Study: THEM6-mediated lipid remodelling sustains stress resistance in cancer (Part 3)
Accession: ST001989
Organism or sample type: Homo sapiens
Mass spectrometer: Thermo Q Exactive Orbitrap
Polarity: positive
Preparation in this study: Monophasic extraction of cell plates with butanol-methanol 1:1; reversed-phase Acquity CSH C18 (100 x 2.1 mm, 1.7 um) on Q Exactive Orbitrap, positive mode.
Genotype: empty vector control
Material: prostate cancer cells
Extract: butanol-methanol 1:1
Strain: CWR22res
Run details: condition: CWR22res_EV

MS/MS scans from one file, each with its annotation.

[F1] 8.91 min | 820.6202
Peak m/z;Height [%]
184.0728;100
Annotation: [M+H]+ of PC O-40:6, C48H86NO7P (rule-based lipid annotation). Only the total of carbons and double bonds is known.

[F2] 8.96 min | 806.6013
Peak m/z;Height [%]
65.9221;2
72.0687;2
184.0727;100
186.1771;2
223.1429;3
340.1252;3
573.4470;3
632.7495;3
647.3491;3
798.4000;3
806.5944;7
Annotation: The ion is best explained as C47H85NO7P+.

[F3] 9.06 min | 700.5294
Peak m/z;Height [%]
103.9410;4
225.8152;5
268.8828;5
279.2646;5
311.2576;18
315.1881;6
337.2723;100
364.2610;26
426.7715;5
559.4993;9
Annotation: Fragments: 337.2723 C21H37O3+, 311.2576 C19H35O3+. Ion formula C39H75NO7P+; adduct and structure open. Likely class: Glycerophospholipids.

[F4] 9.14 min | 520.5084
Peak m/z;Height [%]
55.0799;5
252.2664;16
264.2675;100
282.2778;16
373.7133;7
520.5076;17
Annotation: Ion formula C34H66NO2+; adduct and structure open. Likely class: Sphingolipids.

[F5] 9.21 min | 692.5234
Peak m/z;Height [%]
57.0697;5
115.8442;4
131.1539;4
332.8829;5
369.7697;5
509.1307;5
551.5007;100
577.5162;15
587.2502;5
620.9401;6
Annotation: Fragments are those of a phosphatidylethanolamine. Mass fits PE 32:0, C37H74NO8P, as [M+H]+.

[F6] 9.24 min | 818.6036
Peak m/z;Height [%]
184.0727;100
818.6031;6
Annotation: [M+H]+ of PC O-40:7, C48H84NO7P (rule-based lipid annotation). Sum composition; the individual chains are not resolved.

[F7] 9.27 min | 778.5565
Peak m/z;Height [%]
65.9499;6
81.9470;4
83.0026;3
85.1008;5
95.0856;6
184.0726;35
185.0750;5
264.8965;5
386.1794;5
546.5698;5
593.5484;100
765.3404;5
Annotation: PS 35:0, C41H80NO10P, [M+H]+; phosphatidylserine by its class-specific fragments. Sum composition; the individual chains are not resolved.

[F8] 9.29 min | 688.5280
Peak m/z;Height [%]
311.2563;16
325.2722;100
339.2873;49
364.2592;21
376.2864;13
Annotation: Assigned ions: 339.2873 C21H39O3+, 325.2722 C20H37O3+. Ion formula C38H75NO7P+; adduct and structure open. Likely class: Glycerophospholipids.

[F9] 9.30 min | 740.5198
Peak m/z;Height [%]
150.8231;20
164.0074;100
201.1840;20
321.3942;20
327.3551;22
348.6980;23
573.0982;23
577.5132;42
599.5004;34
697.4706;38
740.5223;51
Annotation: Peaks explained: 599.5004 C39H67O4+, 201.1840 C12H25O2+. PE 36:4, C41H74NO8P, [M+H]+; phosphatidylethanolamine by its class-specific fragments.

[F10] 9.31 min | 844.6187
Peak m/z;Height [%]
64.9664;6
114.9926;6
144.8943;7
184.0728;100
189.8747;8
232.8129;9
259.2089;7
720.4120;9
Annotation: ether phosphatidylcholine; PC O-42:8; C50H86NO7P; [M+H]+. Sum composition; the individual chains are not resolved.

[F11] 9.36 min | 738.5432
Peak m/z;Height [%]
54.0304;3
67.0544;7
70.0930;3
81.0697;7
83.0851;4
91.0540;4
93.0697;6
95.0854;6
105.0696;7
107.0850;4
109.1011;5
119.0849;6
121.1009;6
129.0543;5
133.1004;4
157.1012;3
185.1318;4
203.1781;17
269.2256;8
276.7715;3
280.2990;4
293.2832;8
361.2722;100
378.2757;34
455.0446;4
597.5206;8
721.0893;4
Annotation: Best ion formula, uncertain: C42H77NO7P+.

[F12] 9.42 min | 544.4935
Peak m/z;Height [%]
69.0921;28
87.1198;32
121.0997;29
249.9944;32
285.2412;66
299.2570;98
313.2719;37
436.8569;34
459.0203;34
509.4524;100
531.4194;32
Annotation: Fragments are those of a diacylglycerol. Mass fits DG 29:0, C32H62O5, as [M+NH4]+.
